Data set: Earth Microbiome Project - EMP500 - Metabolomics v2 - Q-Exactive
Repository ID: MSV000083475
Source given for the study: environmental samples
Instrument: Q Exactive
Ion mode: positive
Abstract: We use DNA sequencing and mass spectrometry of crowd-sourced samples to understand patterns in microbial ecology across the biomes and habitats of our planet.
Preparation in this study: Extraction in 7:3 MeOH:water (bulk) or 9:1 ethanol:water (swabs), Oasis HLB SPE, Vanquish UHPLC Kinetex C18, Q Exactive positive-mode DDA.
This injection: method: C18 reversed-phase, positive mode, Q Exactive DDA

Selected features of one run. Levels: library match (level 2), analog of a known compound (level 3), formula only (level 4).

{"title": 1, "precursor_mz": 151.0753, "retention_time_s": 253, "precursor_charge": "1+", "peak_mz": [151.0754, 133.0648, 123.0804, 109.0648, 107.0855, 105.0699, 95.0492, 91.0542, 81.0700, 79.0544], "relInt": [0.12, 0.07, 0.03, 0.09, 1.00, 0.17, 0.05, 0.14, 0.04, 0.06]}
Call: Ion C9H11O2+, likely [M+H]+ of C9H10O2; structure open. Class: Benzene and substituted derivatives.
Peak formulas, by exact mass: 151.0754 C9H11O2+ (precursor); 133.0648 C9H9O+ (H2O lost); 109.0648 C7H9O+ (C2H2O lost); 107.0855 C8H11+ (CO2 lost); 105.0699 C8H9+ (CH2O2 lost); 95.0492 C6H7O+ (C3H4O lost); 91.0542 C7H7+ (C2H4O2 lost); 81.0700 C6H9+ (C3H2O2 lost); 79.0544 C6H7+ (C3H4O2 lost)
Possible structures for C9H10O2 [M+H]+ (probability): 3,4-Dimethylbenzoic acid, Cc1ccc(C(=O)O)cc1C, p=23%; Hydrocinnamic acid, O=C(O)CCc1ccccc1, p=9%; 3,5-dimethylbenzoic acid, Cc1cc(C)cc(C(=O)O)c1, p=8%; 2,3-dimethylbenzoic acid, Cc1cccc(C(=O)O)c1C, p=7%; 2,4-dimethylbenzoic acid, Cc1ccc(C(=O)O)c(C)c1, p=5%; other, p=48%

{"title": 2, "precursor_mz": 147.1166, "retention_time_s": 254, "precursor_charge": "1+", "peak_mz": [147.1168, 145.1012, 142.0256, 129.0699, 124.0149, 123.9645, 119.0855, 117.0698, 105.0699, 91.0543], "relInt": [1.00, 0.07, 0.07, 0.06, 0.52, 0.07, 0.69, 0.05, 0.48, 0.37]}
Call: The ion is C11H15+.
Peak formulas, by exact mass: 147.1168 C11H15+ (precursor); 119.0855 C9H11+ (C2H4 lost); 117.0698 C9H9+ (C2H6 lost); 105.0699 C8H9+ (C3H6 lost); 91.0543 C7H7+ (C4H8 lost)

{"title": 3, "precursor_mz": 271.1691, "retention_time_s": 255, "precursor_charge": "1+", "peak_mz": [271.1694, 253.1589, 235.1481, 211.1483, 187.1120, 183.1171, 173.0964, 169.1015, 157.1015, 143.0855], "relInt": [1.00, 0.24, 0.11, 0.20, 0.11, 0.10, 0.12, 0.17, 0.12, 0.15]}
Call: The ion is C18H23O2+.
Peak formulas, by exact mass: 271.1694 C18H23O2+ (precursor); 253.1589 C18H21O+ (H2O lost); 235.1481 C18H19+ (2 H2O lost); 211.1483 C16H19+ (C2H4O2 lost); 187.1120 C13H15O+ (C5H8O lost); 183.1171 C14H15+ (C4H8O2 lost); 173.0964 C12H13O+ (C6H10O lost); 169.1015 C13H13+; 157.1015 C12H13+; 143.0855 C11H11+

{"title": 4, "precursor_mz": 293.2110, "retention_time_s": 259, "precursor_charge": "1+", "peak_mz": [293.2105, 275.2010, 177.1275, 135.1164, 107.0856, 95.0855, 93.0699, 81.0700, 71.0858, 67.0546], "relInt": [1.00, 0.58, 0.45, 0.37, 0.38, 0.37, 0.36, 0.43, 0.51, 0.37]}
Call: The ion is C18H29O3+.
Peak formulas, by exact mass: 293.2105 C18H29O3+ (precursor); 275.2010 C18H27O2+ (H2O lost); 177.1275 C12H17O+; 135.1164 C10H15+; 107.0856 C8H11+; 95.0855 C7H11+; 93.0699 C7H9+; 81.0700 C6H9+; 71.0858 C5H11+; 67.0546 C5H7+

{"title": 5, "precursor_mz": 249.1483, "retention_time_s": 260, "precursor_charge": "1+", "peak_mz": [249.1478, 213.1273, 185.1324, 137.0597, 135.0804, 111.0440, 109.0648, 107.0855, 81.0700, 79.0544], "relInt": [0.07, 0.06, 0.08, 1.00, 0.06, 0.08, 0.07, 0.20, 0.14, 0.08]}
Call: The ion is C15H21O3+.
Peak formulas, by exact mass: 249.1478 C15H21O3+ (precursor); 213.1273 C15H17O+ (2 H2O lost); 185.1324 C14H17+ (CH2O2 + H2O lost); 137.0597 C8H9O2+; 135.0804 C9H11O+; 111.0440 C6H7O2+; 109.0648 C7H9O+; 107.0855 C8H11+; 81.0700 C6H9+; 79.0544 C6H7+

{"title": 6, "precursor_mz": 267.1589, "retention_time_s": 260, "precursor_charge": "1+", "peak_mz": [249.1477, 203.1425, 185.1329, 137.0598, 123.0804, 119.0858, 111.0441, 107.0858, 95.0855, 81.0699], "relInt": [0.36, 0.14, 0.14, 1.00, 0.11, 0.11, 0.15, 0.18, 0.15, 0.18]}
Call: Formula only (level 4): ion C15H23O4+; adduct uncertain.
Peak formulas, by exact mass: 249.1477 C15H21O3+ (H2O lost); 203.1425 C14H19O+ (CH2O2 + H2O lost); 185.1329 C14H17+ (CH6O4 lost); 137.0598 C8H9O2+; 123.0804 C8H11O+; 119.0858 C9H11+; 111.0441 C6H7O2+; 107.0858 C8H11+; 95.0855 C7H11+; 81.0699 C6H9+

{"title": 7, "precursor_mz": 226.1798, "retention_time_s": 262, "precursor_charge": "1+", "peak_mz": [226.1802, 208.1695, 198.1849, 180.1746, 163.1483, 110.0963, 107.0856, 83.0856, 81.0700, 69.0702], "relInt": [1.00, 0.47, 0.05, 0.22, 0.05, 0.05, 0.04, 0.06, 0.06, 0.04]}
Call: The ion is C13H24NO2+.
Peak formulas, by exact mass: 226.1802 C13H24NO2+ (precursor); 208.1695 C13H22NO+ (H2O lost); 198.1849 C12H24NO+ (CO lost); 180.1746 C12H22N+ (CH2O2 lost); 163.1483 C12H19+ (CH5NO2 lost); 110.0963 C7H12N+; 107.0856 C8H11+; 83.0856 C6H11+; 81.0700 C6H9+; 69.0702 C5H9+

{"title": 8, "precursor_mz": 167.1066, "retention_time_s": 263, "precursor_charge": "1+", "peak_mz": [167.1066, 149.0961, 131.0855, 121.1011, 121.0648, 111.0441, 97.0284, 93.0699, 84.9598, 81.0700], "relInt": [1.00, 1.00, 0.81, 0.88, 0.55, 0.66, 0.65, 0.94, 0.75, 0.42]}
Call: The ion is C10H15O2+.
Peak formulas, by exact mass: 167.1066 C10H15O2+ (precursor); 149.0961 C10H13O+ (H2O lost); 131.0855 C10H11+ (2 H2O lost); 121.1011 C9H13+ (CH2O2 lost); 121.0648 C8H9O+ (C2H6O lost); 111.0441 C6H7O2+ (C4H8 lost); 97.0284 C5H5O2+ (C5H10 lost); 93.0699 C7H9+ (C3H6O2 lost); 81.0700 C6H9+ (C4H6O2 lost)

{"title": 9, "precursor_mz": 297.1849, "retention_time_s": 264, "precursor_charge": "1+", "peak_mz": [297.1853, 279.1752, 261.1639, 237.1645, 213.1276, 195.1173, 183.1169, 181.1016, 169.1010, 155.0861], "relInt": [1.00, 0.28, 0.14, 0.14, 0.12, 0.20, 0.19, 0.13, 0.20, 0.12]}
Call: The ion is C20H25O2+.
Peak formulas, by exact mass: 297.1853 C20H25O2+ (precursor); 279.1752 C20H23O+ (H2O lost); 261.1639 C20H21+ (2 H2O lost); 237.1645 C18H21+ (C2H4O2 lost); 213.1276 C15H17O+ (C5H8O lost); 195.1173 C15H15+; 183.1169 C14H15+; 181.1016 C14H13+; 169.1010 C13H13+; 155.0861 C12H11+

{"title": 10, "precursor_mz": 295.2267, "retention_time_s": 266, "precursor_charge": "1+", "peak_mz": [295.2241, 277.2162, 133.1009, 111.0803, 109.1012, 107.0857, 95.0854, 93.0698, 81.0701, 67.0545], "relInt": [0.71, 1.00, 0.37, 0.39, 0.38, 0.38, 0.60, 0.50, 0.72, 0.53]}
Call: C18H30O3, [M+H]+: FA 18:3;O or an isomer (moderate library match). Only the carbons, unsaturation and extra oxygens of the chain are known. Compound class: fatty acid.
Peak formulas, by exact mass: 295.2241 C18H31O3+ (precursor); 277.2162 C18H29O2+ (H2O lost); 133.1009 C10H13+; 109.1012 C8H13+; 107.0857 C8H11+; 95.0854 C7H11+; 93.0698 C7H9+; 81.0701 C6H9+; 67.0545 C5H7+

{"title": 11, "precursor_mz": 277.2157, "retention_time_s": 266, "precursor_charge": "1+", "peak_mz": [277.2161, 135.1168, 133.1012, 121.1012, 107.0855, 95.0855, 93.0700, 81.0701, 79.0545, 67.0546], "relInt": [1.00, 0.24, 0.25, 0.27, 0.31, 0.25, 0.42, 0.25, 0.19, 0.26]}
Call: The ion is C18H29O2+.
Peak formulas, by exact mass: 277.2161 C18H29O2+ (precursor); 135.1168 C10H15+; 133.1012 C10H13+; 121.1012 C9H13+; 107.0855 C8H11+; 95.0855 C7H11+; 93.0700 C7H9+; 81.0701 C6H9+; 79.0545 C6H7+; 67.0546 C5H7+

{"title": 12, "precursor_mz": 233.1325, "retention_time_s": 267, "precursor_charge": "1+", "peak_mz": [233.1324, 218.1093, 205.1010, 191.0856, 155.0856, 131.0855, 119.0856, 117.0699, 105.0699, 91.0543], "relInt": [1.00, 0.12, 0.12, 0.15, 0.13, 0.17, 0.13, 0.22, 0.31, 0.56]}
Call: The ion is C18H17+.
Peak formulas, by exact mass: 233.1324 C18H17+ (precursor); 218.1093 C17H14+•; 205.1010 C16H13+ (C2H4 lost); 191.0856 C15H11+ (C3H6 lost); 155.0856 C12H11+ (C6H6 lost); 131.0855 C10H11+; 119.0856 C9H11+; 117.0699 C9H9+; 105.0699 C8H9+; 91.0543 C7H7+

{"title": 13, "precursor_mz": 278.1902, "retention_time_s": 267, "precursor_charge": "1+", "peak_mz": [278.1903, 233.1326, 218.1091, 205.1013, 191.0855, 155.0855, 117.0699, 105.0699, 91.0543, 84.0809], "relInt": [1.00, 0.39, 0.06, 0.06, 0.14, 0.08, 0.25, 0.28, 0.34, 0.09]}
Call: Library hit: Amitriptyline; C20H23N; [M+H]+; CN(C)CCC=C1c2ccccc2CCc2ccccc21. Belongs to Benzenoids / Dibenzocycloheptenes.
Peak formulas, by exact mass: 278.1903 C20H24N+ (precursor); 233.1326 C18H17+ (C2H7N lost); 218.1091 C17H14+•; 205.1013 C16H13+ from *C=C1c2ccccc2CCc2ccccc21; 191.0855 C15H11+ (C5H13N lost); 155.0855 C12H11+; 117.0699 C9H9+; 105.0699 C8H9+; 91.0543 C7H7+ benzyl/tropylium; 84.0809 C5H10N+

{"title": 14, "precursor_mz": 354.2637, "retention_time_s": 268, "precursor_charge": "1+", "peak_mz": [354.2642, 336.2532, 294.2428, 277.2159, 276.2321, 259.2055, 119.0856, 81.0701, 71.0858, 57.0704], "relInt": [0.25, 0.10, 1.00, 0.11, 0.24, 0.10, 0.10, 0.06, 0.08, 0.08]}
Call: The ion is C20H36NO4+.
Peak formulas, by exact mass: 354.2642 C20H36NO4+ (precursor); 336.2532 C20H34NO3+ (H2O lost); 294.2428 C18H32NO2+ (C2H4O2 lost); 277.2159 C18H29O2+ (C2H7NO2 lost); 276.2321 C18H30NO+ (C2H6O3 lost); 259.2055 C18H27O+ (C2H9NO3 lost); 119.0856 C9H11+; 81.0701 C6H9+; 71.0858 C5H11+; 57.0704 C4H9+

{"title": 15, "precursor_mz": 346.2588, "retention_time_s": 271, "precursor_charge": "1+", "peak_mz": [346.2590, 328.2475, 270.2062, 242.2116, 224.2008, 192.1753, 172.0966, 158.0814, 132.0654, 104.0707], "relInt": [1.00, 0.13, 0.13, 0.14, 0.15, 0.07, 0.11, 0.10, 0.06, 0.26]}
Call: Ion C18H36NO5+, likely [M+H]+ of C18H35NO5; structure open.
Peak formulas, by exact mass: 346.2590 C18H36NO5+ (precursor); 328.2475 C18H34NO4+ (H2O lost); 270.2062 C15H28NO3+ (C3H8O2 lost); 242.2116 C14H28NO2+; 224.2008 C14H26NO+; 172.0966 C8H14NO3+; 158.0814 C7H12NO3+; 132.0654 C5H10NO3+; 104.0707 C4H10NO2+
Possible structures for C18H35NO5 [M+H]+ (probability): OCC1C(O)C(O)C(O)CN1CCCCCCOC1CCCCC1, p=5%; OCCCC(O)CCCCCC=CCCC1NC(CO)C(O)C1O (in silico), p=4%; OCCCCC(O)CCCCC=CCCC1NC(CO)C(O)C1O (in silico), p=3%; other, p=88%

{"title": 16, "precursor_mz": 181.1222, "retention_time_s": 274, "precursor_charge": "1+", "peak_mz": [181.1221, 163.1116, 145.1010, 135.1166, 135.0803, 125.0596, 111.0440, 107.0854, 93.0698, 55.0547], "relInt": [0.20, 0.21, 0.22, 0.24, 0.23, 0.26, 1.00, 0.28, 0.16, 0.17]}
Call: The ion is C11H17O2+.
Peak formulas, by exact mass: 181.1221 C11H17O2+ (precursor); 163.1116 C11H15O+ (H2O lost); 145.1010 C11H13+ (2 H2O lost); 135.1166 C10H15+ (CH2O2 lost); 135.0803 C9H11O+ (C2H6O lost); 125.0596 C7H9O2+ (C4H8 lost); 111.0440 C6H7O2+ (C5H10 lost); 107.0854 C8H11+ (C3H6O2 lost); 93.0698 C7H9+ (C4H8O2 lost); 55.0547 C4H7+

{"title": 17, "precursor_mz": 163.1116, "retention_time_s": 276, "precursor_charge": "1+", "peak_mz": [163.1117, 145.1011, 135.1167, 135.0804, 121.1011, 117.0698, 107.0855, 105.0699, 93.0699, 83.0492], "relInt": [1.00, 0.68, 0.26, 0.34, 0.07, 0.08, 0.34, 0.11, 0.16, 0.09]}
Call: The ion is C11H15O+.
Peak formulas, by exact mass: 163.1117 C11H15O+ (precursor); 145.1011 C11H13+ (H2O lost); 135.1167 C10H15+ (CO lost); 135.0804 C9H11O+ (C2H4 lost); 121.1011 C9H13+ (C2H2O lost); 117.0698 C9H9+ (C2H6O lost); 107.0855 C8H11+ (C3H4O lost); 105.0699 C8H9+ (C3H6O lost); 93.0699 C7H9+ (C4H6O lost); 83.0492 C5H7O+ (C6H8 lost)

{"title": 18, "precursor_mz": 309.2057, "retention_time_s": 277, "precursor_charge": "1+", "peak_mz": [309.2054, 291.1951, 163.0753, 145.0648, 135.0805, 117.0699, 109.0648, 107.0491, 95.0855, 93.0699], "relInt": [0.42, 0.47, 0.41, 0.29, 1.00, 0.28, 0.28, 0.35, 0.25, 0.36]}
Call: The ion is C18H29O4+.
Peak formulas, by exact mass: 309.2054 C18H29O4+ (precursor); 291.1951 C18H27O3+ (H2O lost); 163.0753 C10H11O2+; 145.0648 C10H9O+; 135.0805 C9H11O+; 117.0699 C9H9+; 109.0648 C7H9O+; 107.0491 C7H7O+; 95.0855 C7H11+; 93.0699 C7H9+

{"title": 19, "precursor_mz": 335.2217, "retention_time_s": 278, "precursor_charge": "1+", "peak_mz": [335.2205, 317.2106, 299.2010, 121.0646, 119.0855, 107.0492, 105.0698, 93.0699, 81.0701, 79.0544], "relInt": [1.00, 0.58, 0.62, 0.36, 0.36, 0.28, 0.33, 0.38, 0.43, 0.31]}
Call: The ion is C20H31O4+.
Peak formulas, by exact mass: 335.2205 C20H31O4+ (precursor); 317.2106 C20H29O3+ (H2O lost); 299.2010 C20H27O2+ (2 H2O lost); 121.0646 C8H9O+; 119.0855 C9H11+; 107.0492 C7H7O+; 105.0698 C8H9+; 93.0699 C7H9+; 81.0701 C6H9+; 79.0544 C6H7+

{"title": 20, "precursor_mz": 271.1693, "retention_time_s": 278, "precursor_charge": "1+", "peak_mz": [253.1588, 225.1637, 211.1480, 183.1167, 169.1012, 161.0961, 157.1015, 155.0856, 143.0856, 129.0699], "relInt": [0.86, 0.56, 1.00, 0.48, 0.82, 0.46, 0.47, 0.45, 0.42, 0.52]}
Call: The ion is C18H23O2+.
Peak formulas, by exact mass: 253.1588 C18H21O+ (H2O lost); 225.1637 C17H21+ (CH2O2 lost); 211.1480 C16H19+ (C2H4O2 lost); 183.1167 C14H15+ (C4H8O2 lost); 169.1012 C13H13+; 161.0961 C11H13O+; 157.1015 C12H13+; 155.0856 C12H11+; 143.0856 C11H11+; 129.0699 C10H9+

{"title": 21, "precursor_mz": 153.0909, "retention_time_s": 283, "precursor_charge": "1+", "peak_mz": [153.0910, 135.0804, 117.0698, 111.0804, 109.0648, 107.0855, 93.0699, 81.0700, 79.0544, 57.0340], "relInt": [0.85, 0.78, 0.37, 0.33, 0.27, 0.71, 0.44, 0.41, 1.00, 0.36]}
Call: The ion is C9H13O2+.
Peak formulas, by exact mass: 153.0910 C9H13O2+ (precursor); 135.0804 C9H11O+ (H2O lost); 117.0698 C9H9+ (2 H2O lost); 111.0804 C7H11O+ (C2H2O lost); 109.0648 C7H9O+ (C2H4O lost); 107.0855 C8H11+ (CH2O2 lost); 93.0699 C7H9+ (C2H4O2 lost); 81.0700 C6H9+ (C3H4O2 lost); 79.0544 C6H7+ (C3H6O2 lost); 57.0340 C3H5O+ (C6H8O lost)

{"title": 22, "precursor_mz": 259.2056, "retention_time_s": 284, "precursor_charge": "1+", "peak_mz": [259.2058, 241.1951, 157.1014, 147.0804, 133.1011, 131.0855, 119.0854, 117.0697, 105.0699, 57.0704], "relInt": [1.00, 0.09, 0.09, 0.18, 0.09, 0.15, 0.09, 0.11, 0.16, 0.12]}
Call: The ion is C18H27O+.
Peak formulas, by exact mass: 259.2058 C18H27O+ (precursor); 241.1951 C18H25+ (H2O lost); 157.1014 C12H13+; 147.0804 C10H11O+; 133.1011 C10H13+; 131.0855 C10H11+; 119.0854 C9H11+; 117.0697 C9H9+; 105.0699 C8H9+; 57.0704 C4H9+

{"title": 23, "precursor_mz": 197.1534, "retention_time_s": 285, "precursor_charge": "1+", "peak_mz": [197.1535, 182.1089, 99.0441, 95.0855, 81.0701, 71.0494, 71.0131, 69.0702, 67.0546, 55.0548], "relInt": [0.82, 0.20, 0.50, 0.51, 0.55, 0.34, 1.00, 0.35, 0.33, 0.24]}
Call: The ion is C12H21O2+.
Peak formulas, by exact mass: 197.1535 C12H21O2+ (precursor); 99.0441 C5H7O2+ (C7H14 lost); 95.0855 C7H11+; 81.0701 C6H9+; 71.0494 C4H7O+; 71.0131 C3H3O2+; 69.0702 C5H9+; 67.0546 C5H7+; 55.0548 C4H7+

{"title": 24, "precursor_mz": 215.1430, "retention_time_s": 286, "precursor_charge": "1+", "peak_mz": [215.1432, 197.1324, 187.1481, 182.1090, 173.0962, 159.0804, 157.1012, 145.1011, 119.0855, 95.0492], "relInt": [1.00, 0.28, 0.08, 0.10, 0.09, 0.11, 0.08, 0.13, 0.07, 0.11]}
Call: The ion is C15H19O+. Class: Prenol lipids.
Peak formulas, by exact mass: 215.1432 C15H19O+ (precursor); 197.1324 C15H17+ (H2O lost); 187.1481 C14H19+ (CO lost); 182.1090 C14H14+•; 173.0962 C12H13O+ (C3H6 lost); 159.0804 C11H11O+ (C4H8 lost); 157.1012 C12H13+ (C3H6O lost); 145.1011 C11H13+ (C4H6O lost); 119.0855 C9H11+ (C6H8O lost); 95.0492 C6H7O+

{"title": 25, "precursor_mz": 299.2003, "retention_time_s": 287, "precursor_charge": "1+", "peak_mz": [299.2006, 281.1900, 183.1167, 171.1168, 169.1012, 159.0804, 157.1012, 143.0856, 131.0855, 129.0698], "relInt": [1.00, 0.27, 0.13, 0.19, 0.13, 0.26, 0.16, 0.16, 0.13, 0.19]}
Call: The ion is C20H27O2+.
Peak formulas, by exact mass: 299.2006 C20H27O2+ (precursor); 281.1900 C20H25O+ (H2O lost); 183.1167 C14H15+; 171.1168 C13H15+; 169.1012 C13H13+; 159.0804 C11H11O+; 157.1012 C12H13+; 143.0856 C11H11+; 131.0855 C10H11+; 129.0698 C10H9+

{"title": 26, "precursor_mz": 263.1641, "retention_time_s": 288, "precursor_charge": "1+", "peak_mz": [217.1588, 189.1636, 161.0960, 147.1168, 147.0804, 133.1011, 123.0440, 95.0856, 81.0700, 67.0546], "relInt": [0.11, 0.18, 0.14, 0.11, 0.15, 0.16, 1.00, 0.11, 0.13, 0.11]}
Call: The ion is C16H23O3+.
Peak formulas, by exact mass: 217.1588 C15H21O+ (CH2O2 lost); 189.1636 C14H21+ (C2H2O3 lost); 161.0960 C11H13O+; 147.1168 C11H15+; 147.0804 C10H11O+; 133.1011 C10H13+; 123.0440 C7H7O2+; 95.0856 C7H11+; 81.0700 C6H9+; 67.0546 C5H7+

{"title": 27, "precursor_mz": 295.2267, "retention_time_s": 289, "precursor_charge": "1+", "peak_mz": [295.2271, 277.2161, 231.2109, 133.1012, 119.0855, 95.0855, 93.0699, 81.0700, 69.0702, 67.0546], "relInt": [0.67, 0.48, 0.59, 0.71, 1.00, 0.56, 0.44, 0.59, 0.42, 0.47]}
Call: The ion is C18H31O3+.
Peak formulas, by exact mass: 295.2271 C18H31O3+ (precursor); 277.2161 C18H29O2+ (H2O lost); 231.2109 C17H27+ (CH2O2 + H2O lost); 133.1012 C10H13+; 119.0855 C9H11+; 95.0855 C7H11+; 93.0699 C7H9+; 81.0700 C6H9+; 69.0702 C5H9+; 67.0546 C5H7+

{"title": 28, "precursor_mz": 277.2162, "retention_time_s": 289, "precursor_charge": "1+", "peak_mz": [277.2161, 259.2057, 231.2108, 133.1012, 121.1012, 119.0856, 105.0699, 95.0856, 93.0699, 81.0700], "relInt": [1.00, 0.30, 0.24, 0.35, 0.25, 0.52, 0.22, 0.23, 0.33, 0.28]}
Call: The ion is C18H29O2+.
Peak formulas, by exact mass: 277.2161 C18H29O2+ (precursor); 259.2057 C18H27O+ (H2O lost); 231.2108 C17H27+ (CH2O2 lost); 133.1012 C10H13+; 121.1012 C9H13+; 119.0856 C9H11+; 105.0699 C8H9+; 95.0856 C7H11+; 93.0699 C7H9+; 81.0700 C6H9+

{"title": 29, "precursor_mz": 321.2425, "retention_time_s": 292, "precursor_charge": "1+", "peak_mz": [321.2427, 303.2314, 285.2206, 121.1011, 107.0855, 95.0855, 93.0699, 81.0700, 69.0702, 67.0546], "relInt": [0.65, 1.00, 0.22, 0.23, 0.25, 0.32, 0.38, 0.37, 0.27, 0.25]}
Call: Ion C20H33O3+, likely [M+H]+ of C20H32O3; structure open.
Peak formulas, by exact mass: 321.2427 C20H33O3+ (precursor); 303.2314 C20H31O2+ (H2O lost); 285.2206 C20H29O+ (2 H2O lost); 121.1011 C9H13+; 107.0855 C8H11+; 95.0855 C7H11+; 93.0699 C7H9+; 81.0700 C6H9+; 69.0702 C5H9+; 67.0546 C5H7+

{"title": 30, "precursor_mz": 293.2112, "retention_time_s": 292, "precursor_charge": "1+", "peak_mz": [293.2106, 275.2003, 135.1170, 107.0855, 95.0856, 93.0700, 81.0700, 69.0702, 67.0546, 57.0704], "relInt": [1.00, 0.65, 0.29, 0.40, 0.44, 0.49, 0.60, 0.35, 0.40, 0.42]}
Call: The ion is C18H29O3+.
Peak formulas, by exact mass: 293.2106 C18H29O3+ (precursor); 275.2003 C18H27O2+ (H2O lost); 135.1170 C10H15+; 107.0855 C8H11+; 95.0856 C7H11+; 93.0700 C7H9+; 81.0700 C6H9+; 69.0702 C5H9+; 67.0546 C5H7+; 57.0704 C4H9+
